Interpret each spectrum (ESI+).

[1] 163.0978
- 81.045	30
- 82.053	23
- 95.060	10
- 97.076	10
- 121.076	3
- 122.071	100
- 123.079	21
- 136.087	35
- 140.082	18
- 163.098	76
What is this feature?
Composition C8H11N4+; not identified further. Retention time: 392 s.
Peak assignments: m/z 163.098 C8H11N4+ precursor; m/z 136.087 C7H10N3+; m/z 123.079 C6H9N3+•; m/z 122.071 C6H8N3+; m/z 97.076 C5H9N2+; m/z 95.060 C5H7N2+; m/z 81.045 C4H5N2+

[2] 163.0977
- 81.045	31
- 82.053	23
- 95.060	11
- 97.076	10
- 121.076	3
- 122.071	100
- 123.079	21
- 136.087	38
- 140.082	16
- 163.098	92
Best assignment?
Composition C8H11N4+; not identified further. Retention time: 397 s.
Peak assignments: m/z 163.098 C8H11N4+ precursor; m/z 136.087 C7H10N3+; m/z 123.079 C6H9N3+•; m/z 122.071 C6H8N3+; m/z 97.076 C5H9N2+; m/z 95.060 C5H7N2+; m/z 81.045 C4H5N2+

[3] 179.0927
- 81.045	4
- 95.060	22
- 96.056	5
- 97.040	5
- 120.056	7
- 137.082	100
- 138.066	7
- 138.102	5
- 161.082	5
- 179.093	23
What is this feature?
Composition C8H11N4O+; not identified further. Retention time: 398 s.
Peak assignments: m/z 179.093 C8H11N4O+ precursor; m/z 161.082 C8H9N4+; m/z 138.066 C6H8N3O+; m/z 137.082 C6H9N4+; m/z 120.056 C6H6N3+; m/z 97.040 C4H5N2O+; m/z 96.056 C4H6N3+; m/z 95.060 C5H7N2+; m/z 81.045 C4H5N2+

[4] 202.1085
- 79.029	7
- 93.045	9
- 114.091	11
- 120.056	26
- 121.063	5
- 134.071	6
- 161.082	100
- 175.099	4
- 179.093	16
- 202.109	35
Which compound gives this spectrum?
Composition C10H12N5+; not identified further. Retention time: 399 s.
Peak assignments: m/z 202.109 C10H12N5+ precursor; m/z 161.082 C8H9N4+; m/z 134.071 C7H8N3+; m/z 120.056 C6H6N3+; m/z 93.045 C5H5N2+; m/z 79.029 C4H3N2+

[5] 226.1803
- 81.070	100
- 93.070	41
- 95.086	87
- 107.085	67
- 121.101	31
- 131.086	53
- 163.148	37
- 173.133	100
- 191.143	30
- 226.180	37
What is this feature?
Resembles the [M+H-H2O]+ spectrum of Brassylic acid (O=C(O)CCCCCCCCCCCC(=O)O, m/z 227.1642); the precursor differs by +HN -O. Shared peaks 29, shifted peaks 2. That gives C13H24NO2+. Most simply O replaced by NH (such as acid to amide), position undetermined. Treat the relationship as a lead only. Retention time: 399 s.
Peak assignments: m/z 226.180 C13H24NO2+ precursor; m/z 191.143 C13H19O+; m/z 173.133 C13H17+; m/z 163.148 C12H19+; m/z 131.086 C10H11+; m/z 121.101 C9H13+; m/z 107.085 C8H11+; m/z 95.086 C7H11+; m/z 93.070 C7H9+; m/z 81.070 C6H9+

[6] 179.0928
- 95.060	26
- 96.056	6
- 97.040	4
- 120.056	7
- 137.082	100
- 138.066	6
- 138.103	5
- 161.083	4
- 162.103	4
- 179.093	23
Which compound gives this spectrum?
Composition C8H11N4O+; not identified further. Retention time: 404 s.
Peak assignments: m/z 179.093 C8H11N4O+ precursor; m/z 161.083 C8H9N4+; m/z 138.066 C6H8N3O+; m/z 137.082 C6H9N4+; m/z 120.056 C6H6N3+; m/z 97.040 C4H5N2O+; m/z 96.056 C4H6N3+; m/z 95.060 C5H7N2+

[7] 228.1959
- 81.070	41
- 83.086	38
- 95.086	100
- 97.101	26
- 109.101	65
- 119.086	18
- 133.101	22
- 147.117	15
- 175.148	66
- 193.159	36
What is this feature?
Composition C13H26NO2+; not identified further. Likely class: Fatty Acyls. Retention time: 405 s.
Peak assignments: m/z 193.159 C13H21O+; m/z 175.148 C13H19+; m/z 147.117 C11H15+; m/z 133.101 C10H13+; m/z 119.086 C9H11+; m/z 109.101 C8H13+; m/z 97.101 C7H13+; m/z 95.086 C7H11+; m/z 83.086 C6H11+; m/z 81.070 C6H9+

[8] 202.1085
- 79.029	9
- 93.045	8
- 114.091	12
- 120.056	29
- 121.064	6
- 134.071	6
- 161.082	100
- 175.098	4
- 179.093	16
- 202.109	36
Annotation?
Composition C10H12N5+; not identified further. Retention time: 406 s.
Peak assignments: m/z 202.109 C10H12N5+ precursor; m/z 161.082 C8H9N4+; m/z 134.071 C7H8N3+; m/z 120.056 C6H6N3+; m/z 93.045 C5H5N2+; m/z 79.029 C4H3N2+

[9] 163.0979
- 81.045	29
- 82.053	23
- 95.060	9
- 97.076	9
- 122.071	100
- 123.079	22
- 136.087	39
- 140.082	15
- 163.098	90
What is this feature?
Composition C8H11N4+; not identified further. Retention time: 408 s.
Peak assignments: m/z 163.098 C8H11N4+ precursor; m/z 136.087 C7H10N3+; m/z 123.079 C6H9N3+•; m/z 122.071 C6H8N3+; m/z 97.076 C5H9N2+; m/z 95.060 C5H7N2+; m/z 81.045 C4H5N2+

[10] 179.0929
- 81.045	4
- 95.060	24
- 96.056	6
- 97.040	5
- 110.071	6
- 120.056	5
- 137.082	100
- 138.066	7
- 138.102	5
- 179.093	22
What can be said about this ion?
Composition C8H11N4O+; not identified further. Retention time: 409 s.
Peak assignments: m/z 179.093 C8H11N4O+ precursor; m/z 138.066 C6H8N3O+; m/z 137.082 C6H9N4+; m/z 120.056 C6H6N3+; m/z 110.071 C5H8N3+; m/z 97.040 C4H5N2O+; m/z 96.056 C4H6N3+; m/z 95.060 C5H7N2+

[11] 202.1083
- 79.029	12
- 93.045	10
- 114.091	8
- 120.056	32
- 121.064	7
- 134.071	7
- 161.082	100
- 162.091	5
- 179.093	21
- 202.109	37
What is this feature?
Composition C10H12N5+; not identified further. Retention time: 412 s.
Peak assignments: m/z 202.109 C10H12N5+ precursor; m/z 161.082 C8H9N4+; m/z 134.071 C7H8N3+; m/z 120.056 C6H6N3+; m/z 93.045 C5H5N2+; m/z 79.029 C4H3N2+

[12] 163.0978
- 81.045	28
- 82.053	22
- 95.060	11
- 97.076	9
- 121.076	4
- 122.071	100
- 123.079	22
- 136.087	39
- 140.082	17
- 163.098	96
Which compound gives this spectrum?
Composition C8H11N4+; not identified further. Retention time: 414 s.
Peak assignments: m/z 163.098 C8H11N4+ precursor; m/z 136.087 C7H10N3+; m/z 123.079 C6H9N3+•; m/z 122.071 C6H8N3+; m/z 97.076 C5H9N2+; m/z 95.060 C5H7N2+; m/z 81.045 C4H5N2+

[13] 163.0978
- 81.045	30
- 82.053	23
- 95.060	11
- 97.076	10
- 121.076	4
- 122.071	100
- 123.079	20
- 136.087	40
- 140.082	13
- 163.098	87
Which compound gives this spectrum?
Composition C8H11N4+; not identified further. Retention time: 419 s.
Peak assignments: m/z 163.098 C8H11N4+ precursor; m/z 136.087 C7H10N3+; m/z 123.079 C6H9N3+•; m/z 122.071 C6H8N3+; m/z 97.076 C5H9N2+; m/z 95.060 C5H7N2+; m/z 81.045 C4H5N2+

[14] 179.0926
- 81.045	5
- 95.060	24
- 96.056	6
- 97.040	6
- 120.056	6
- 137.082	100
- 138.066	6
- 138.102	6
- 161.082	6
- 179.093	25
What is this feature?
Composition C8H11N4O+; not identified further. Retention time: 420 s.
Peak assignments: m/z 179.093 C8H11N4O+ precursor; m/z 161.082 C8H9N4+; m/z 138.066 C6H8N3O+; m/z 137.082 C6H9N4+; m/z 120.056 C6H6N3+; m/z 97.040 C4H5N2O+; m/z 96.056 C4H6N3+; m/z 95.060 C5H7N2+; m/z 81.045 C4H5N2+

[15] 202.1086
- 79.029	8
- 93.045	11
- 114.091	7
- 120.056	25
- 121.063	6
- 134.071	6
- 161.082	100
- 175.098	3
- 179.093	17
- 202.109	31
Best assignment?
Composition C10H12N5+; not identified further. Retention time: 422 s.
Peak assignments: m/z 202.109 C10H12N5+ precursor; m/z 161.082 C8H9N4+; m/z 134.071 C7H8N3+; m/z 120.056 C6H6N3+; m/z 93.045 C5H5N2+; m/z 79.029 C4H3N2+

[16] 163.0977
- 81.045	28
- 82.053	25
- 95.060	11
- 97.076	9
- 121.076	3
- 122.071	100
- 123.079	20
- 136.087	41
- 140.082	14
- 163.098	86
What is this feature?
Composition C8H11N4+; not identified further. Retention time: 424 s.
Peak assignments: m/z 163.098 C8H11N4+ precursor; m/z 136.087 C7H10N3+; m/z 123.079 C6H9N3+•; m/z 122.071 C6H8N3+; m/z 97.076 C5H9N2+; m/z 95.060 C5H7N2+; m/z 81.045 C4H5N2+

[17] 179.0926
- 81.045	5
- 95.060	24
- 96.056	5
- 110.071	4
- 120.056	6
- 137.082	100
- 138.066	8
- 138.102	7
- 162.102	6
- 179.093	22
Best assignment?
Composition C8H11N4O+; not identified further. Retention time: 425 s.
Peak assignments: m/z 179.093 C8H11N4O+ precursor; m/z 138.066 C6H8N3O+; m/z 137.082 C6H9N4+; m/z 120.056 C6H6N3+; m/z 110.071 C5H8N3+; m/z 96.056 C4H6N3+; m/z 95.060 C5H7N2+; m/z 81.045 C4H5N2+

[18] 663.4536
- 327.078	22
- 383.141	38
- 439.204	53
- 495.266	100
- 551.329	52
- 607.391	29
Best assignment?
[M+H]+, C42H63O4P, CC(C)(C)c1ccc(OP(=O)(Oc2ccc(C(C)(C)C)cc2C(C)(C)C)Oc2ccc(C(C)(C)C)cc2C(C)(C)C)c(C(C)(C)C)c1, Tris(2,4-di-tert-butylphenyl)phosphate [level 2]. Retention time: 426 s.
Peak assignments: m/z 607.391 C38H56O4P+; m/z 551.329 C34H48O4P+; m/z 495.266 C30H40O4P+; m/z 439.204 C26H32O4P+; m/z 383.141 C22H24O4P+

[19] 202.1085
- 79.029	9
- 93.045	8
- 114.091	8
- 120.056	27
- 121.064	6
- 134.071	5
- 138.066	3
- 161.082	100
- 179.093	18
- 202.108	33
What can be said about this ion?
Composition C10H12N5+; not identified further. Retention time: 427 s.
Peak assignments: m/z 202.108 C10H12N5+ precursor; m/z 161.082 C8H9N4+; m/z 134.071 C7H8N3+; m/z 120.056 C6H6N3+; m/z 93.045 C5H5N2+; m/z 79.029 C4H3N2+

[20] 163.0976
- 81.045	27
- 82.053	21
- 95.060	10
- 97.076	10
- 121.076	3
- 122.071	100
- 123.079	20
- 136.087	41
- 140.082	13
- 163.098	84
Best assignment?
Composition C8H11N4+; not identified further. Retention time: 429 s.
Peak assignments: m/z 163.098 C8H11N4+ precursor; m/z 136.087 C7H10N3+; m/z 123.079 C6H9N3+•; m/z 122.071 C6H8N3+; m/z 97.076 C5H9N2+; m/z 95.060 C5H7N2+; m/z 81.045 C4H5N2+

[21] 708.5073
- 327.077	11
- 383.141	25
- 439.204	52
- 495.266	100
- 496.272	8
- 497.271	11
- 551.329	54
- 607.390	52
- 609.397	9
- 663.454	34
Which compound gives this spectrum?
No annotation. Retention time: 429 s.

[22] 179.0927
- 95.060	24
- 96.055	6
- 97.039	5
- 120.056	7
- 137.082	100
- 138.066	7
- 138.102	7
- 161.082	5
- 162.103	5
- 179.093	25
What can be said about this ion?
Composition C8H11N4O+; not identified further. Retention time: 431 s.
Peak assignments: m/z 179.093 C8H11N4O+ precursor; m/z 161.082 C8H9N4+; m/z 138.066 C6H8N3O+; m/z 137.082 C6H9N4+; m/z 120.056 C6H6N3+; m/z 97.039 C4H5N2O+; m/z 96.055 C4H6N3+; m/z 95.060 C5H7N2+

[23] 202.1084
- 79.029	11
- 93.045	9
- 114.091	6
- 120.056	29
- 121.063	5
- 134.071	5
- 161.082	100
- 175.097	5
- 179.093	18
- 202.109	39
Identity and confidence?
Composition C10H12N5+; not identified further. Retention time: 433 s.
Peak assignments: m/z 202.109 C10H12N5+ precursor; m/z 175.097 C9H11N4+; m/z 161.082 C8H9N4+; m/z 134.071 C7H8N3+; m/z 120.056 C6H6N3+; m/z 93.045 C5H5N2+; m/z 79.029 C4H3N2+

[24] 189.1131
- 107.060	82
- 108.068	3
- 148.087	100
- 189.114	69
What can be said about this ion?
Composition C10H13N4+; not identified further. Retention time: 433 s.
Peak assignments: m/z 189.114 C10H13N4+ precursor; m/z 148.087 C8H10N3+; m/z 107.060 C6H7N2+

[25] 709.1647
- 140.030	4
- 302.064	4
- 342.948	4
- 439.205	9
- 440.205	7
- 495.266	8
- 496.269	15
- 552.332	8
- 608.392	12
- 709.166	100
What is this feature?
No annotation. Retention time: 435 s.

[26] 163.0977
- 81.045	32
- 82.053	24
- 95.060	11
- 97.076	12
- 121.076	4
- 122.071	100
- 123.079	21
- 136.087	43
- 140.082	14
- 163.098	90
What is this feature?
Composition C8H11N4+; not identified further. Retention time: 435 s.
Peak assignments: m/z 163.098 C8H11N4+ precursor; m/z 136.087 C7H10N3+; m/z 123.079 C6H9N3+•; m/z 122.071 C6H8N3+; m/z 97.076 C5H9N2+; m/z 95.060 C5H7N2+; m/z 81.045 C4H5N2+

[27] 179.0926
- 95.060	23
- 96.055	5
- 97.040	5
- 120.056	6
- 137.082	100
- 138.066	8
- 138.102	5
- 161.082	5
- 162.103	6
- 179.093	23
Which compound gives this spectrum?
Composition C8H11N4O+; not identified further. Retention time: 436 s.
Peak assignments: m/z 179.093 C8H11N4O+ precursor; m/z 161.082 C8H9N4+; m/z 138.066 C6H8N3O+; m/z 137.082 C6H9N4+; m/z 120.056 C6H6N3+; m/z 97.040 C4H5N2O+; m/z 96.055 C4H6N3+; m/z 95.060 C5H7N2+

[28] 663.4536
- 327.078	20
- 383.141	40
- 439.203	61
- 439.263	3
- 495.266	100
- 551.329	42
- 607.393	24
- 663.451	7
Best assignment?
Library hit: Tris(2,4-di-tert-butylphenyl)phosphate; C42H63O4P; [M+H]+; CC(C)(C)c1ccc(OP(=O)(Oc2ccc(C(C)(C)C)cc2C(C)(C)C)Oc2ccc(C(C)(C)C)cc2C(C)(C)C)c(C(C)(C)C)c1. Retention time: 437 s.
Peak assignments: m/z 663.451 C42H64O4P+ precursor; m/z 607.393 C38H56O4P+; m/z 551.329 C34H48O4P+; m/z 495.266 C30H40O4P+; m/z 439.203 C26H32O4P+; m/z 383.141 C22H24O4P+

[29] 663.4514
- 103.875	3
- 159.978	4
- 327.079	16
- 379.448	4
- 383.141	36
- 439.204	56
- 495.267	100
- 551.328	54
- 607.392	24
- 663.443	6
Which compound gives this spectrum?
C42H63O4P, seen as [M+H]+. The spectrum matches Tris(2,4-di-tert-butylphenyl)phosphate, CC(C)(C)c1ccc(OP(=O)(Oc2ccc(C(C)(C)C)cc2C(C)(C)C)Oc2ccc(C(C)(C)C)cc2C(C)(C)C)c(C(C)(C)C)c1 (MSI level 2). (Organic phosphoric acids and derivatives). Retention time: 438 s.
Peak assignments: m/z 607.392 C38H56O4P+; m/z 551.328 C34H48O4P+; m/z 495.267 C30H40O4P+; m/z 439.204 C26H32O4P+; m/z 383.141 C22H24O4P+

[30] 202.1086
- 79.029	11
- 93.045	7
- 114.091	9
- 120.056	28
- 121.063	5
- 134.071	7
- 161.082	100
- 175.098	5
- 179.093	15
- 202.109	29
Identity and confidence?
Composition C10H12N5+; not identified further. Retention time: 438 s.
Peak assignments: m/z 202.109 C10H12N5+ precursor; m/z 175.098 C9H11N4+; m/z 161.082 C8H9N4+; m/z 134.071 C7H8N3+; m/z 120.056 C6H6N3+; m/z 93.045 C5H5N2+; m/z 79.029 C4H3N2+

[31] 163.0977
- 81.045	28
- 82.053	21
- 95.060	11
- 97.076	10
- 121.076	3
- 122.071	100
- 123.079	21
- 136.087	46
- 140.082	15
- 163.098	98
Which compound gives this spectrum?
Composition C8H11N4+; not identified further. Retention time: 440 s.
Peak assignments: m/z 163.098 C8H11N4+ precursor; m/z 136.087 C7H10N3+; m/z 123.079 C6H9N3+•; m/z 122.071 C6H8N3+; m/z 97.076 C5H9N2+; m/z 95.060 C5H7N2+; m/z 81.045 C4H5N2+

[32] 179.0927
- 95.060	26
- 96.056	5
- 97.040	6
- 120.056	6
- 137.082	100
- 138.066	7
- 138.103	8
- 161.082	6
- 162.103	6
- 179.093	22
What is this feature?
Composition C8H11N4O+; not identified further. Retention time: 442 s.
Peak assignments: m/z 179.093 C8H11N4O+ precursor; m/z 161.082 C8H9N4+; m/z 138.066 C6H8N3O+; m/z 137.082 C6H9N4+; m/z 120.056 C6H6N3+; m/z 97.040 C4H5N2O+; m/z 96.056 C4H6N3+; m/z 95.060 C5H7N2+

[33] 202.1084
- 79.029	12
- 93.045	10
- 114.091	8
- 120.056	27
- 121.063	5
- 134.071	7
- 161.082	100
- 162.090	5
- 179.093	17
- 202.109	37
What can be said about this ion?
Composition C10H12N5+; not identified further. Retention time: 443 s.
Peak assignments: m/z 202.109 C10H12N5+ precursor; m/z 161.082 C8H9N4+; m/z 134.071 C7H8N3+; m/z 120.056 C6H6N3+; m/z 93.045 C5H5N2+; m/z 79.029 C4H3N2+

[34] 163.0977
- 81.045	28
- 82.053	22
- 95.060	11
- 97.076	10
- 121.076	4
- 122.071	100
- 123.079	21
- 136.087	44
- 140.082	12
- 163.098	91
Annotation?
Composition C8H11N4+; not identified further. Retention time: 445 s.
Peak assignments: m/z 163.098 C8H11N4+ precursor; m/z 136.087 C7H10N3+; m/z 123.079 C6H9N3+•; m/z 122.071 C6H8N3+; m/z 97.076 C5H9N2+; m/z 95.060 C5H7N2+; m/z 81.045 C4H5N2+

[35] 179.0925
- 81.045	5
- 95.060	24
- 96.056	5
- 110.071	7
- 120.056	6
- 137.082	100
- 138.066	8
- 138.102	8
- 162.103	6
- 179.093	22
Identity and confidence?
Composition C8H11N4O+; not identified further. Retention time: 447 s.
Peak assignments: m/z 179.093 C8H11N4O+ precursor; m/z 138.066 C6H8N3O+; m/z 137.082 C6H9N4+; m/z 120.056 C6H6N3+; m/z 110.071 C5H8N3+; m/z 96.056 C4H6N3+; m/z 95.060 C5H7N2+; m/z 81.045 C4H5N2+

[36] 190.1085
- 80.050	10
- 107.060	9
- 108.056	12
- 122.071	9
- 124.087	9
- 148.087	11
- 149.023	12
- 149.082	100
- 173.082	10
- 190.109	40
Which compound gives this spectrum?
Composition C9H12N5+; not identified further. Retention time: 447 s.
Peak assignments: m/z 190.109 C9H12N5+ precursor; m/z 173.082 C9H9N4+; m/z 149.082 C7H9N4+; m/z 148.087 C8H10N3+; m/z 124.087 C6H10N3+; m/z 122.071 C6H8N3+; m/z 108.056 C5H6N3+; m/z 107.060 C6H7N2+; m/z 80.050 C5H6N+

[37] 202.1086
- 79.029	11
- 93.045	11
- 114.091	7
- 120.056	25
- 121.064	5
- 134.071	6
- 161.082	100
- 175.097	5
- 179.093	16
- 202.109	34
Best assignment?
Composition C10H12N5+; not identified further. Retention time: 449 s.
Peak assignments: m/z 202.109 C10H12N5+ precursor; m/z 175.097 C9H11N4+; m/z 161.082 C8H9N4+; m/z 134.071 C7H8N3+; m/z 120.056 C6H6N3+; m/z 93.045 C5H5N2+; m/z 79.029 C4H3N2+

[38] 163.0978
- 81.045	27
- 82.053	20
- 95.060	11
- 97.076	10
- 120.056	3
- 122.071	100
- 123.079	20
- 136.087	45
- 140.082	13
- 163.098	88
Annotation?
Composition C8H11N4+; not identified further. Retention time: 450 s.
Peak assignments: m/z 163.098 C8H11N4+ precursor; m/z 136.087 C7H10N3+; m/z 123.079 C6H9N3+•; m/z 122.071 C6H8N3+; m/z 97.076 C5H9N2+; m/z 95.060 C5H7N2+; m/z 81.045 C4H5N2+

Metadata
Source given for the study: environmental samples
Mass spectrometer: Q Exactive
Sample metadata: setting: Station M; material: dissolved organic matter from seawater (PPL extract); extract: solid phase extraction (PPL), methanol; method: C18 reverse phase, Q Exactive, positive ESI
Title: Lab ETNP 2017 and 2018
